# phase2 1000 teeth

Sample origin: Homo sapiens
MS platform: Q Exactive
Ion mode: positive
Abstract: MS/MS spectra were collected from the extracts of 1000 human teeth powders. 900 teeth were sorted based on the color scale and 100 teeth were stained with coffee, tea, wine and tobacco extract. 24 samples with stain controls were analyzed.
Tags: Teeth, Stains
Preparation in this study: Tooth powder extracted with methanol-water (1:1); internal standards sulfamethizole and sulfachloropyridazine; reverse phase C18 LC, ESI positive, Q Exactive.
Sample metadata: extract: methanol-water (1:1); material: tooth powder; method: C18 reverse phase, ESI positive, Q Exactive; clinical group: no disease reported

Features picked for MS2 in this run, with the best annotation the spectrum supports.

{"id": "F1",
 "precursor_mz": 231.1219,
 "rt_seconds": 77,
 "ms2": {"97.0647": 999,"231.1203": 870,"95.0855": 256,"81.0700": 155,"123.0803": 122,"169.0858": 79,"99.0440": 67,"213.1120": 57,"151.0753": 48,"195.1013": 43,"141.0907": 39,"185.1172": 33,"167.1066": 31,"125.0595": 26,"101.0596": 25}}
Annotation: Unassigned.

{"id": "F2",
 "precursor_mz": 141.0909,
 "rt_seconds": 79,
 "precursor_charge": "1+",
 "ms2": {"95.0855": [999, "C7H11+ (loss of CH2O2)"],"99.0803": [783, "C6H11O+ (loss of C2H2O)"],"123.0803": [750, "C8H11O+ (loss of H2O)"],"97.0647": [539, "C6H9O+ (loss of C2H4O)"],"141.0910": [527, "C8H13O2+ precursor"],"113.0596": [325, "C6H9O2+ (loss of C2H4)"],"113.0960": [278, "C7H13O+ (loss of CO)"],"95.0491": [170, "C6H7O+ (loss of C2H6O)"],"81.0700": [170, "C6H9+ (loss of C2H4O2)"],"83.0492": [167, "C5H7O+ (loss of C3H6O)"],"81.0337": [124, "C5H5O+ (loss of C3H8O)"],"123.0440": 98,"99.0439": [94, "C5H7O2+ (loss of C3H6)"],"113.0708": 79,"85.0648": [73, "C5H9O+ (loss of C3H4O)"],"85.0285": [40, "C4H5O2+ (loss of C4H8)"],"79.0545": 37,"93.0698": 31,"114.0547": 30,"97.0284": 28}}
Annotation: Ion formula C8H13O2+; adduct and structure open. Estimated probability 1.00.

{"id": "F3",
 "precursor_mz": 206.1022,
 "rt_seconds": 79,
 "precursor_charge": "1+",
 "ms2": {"87.0440": [999, "C4H7O2+"],"101.0596": [701, "C5H9O2+"],"143.0701": [637, "C7H11O3+ (loss of CH5NO2)"],"111.0439": [591, "C6H7O2+ (loss of C2H9NO3)"],"161.0807": [520, "C7H13O4+ (loss of CH3NO)"],"75.0442": [292, "C3H7O2+"],"99.0440": [164, "C5H7O2+"],"129.0544": [150, "C6H9O3+ (loss of C2H7NO2)"],"121.0841": 111,"171.0650": [107, "C8H11O4+ (loss of H2O + NH3)"],"100.0473": 99,"206.1009": [82, "C8H16NO5+ precursor"],"189.0757": [68, "C8H13O5+ (loss of NH3)"],"85.0283": [59, "C4H5O2+"],"120.0804": 49,"116.0527": 39,"188.1061": 36,"171.1016": 33,"115.0753": 31,"178.1055": 30,"103.0388": 26,"133.0840": 24}}
Annotation: Ion formula C8H16NO5+; adduct and structure open. Estimated probability 1.00.
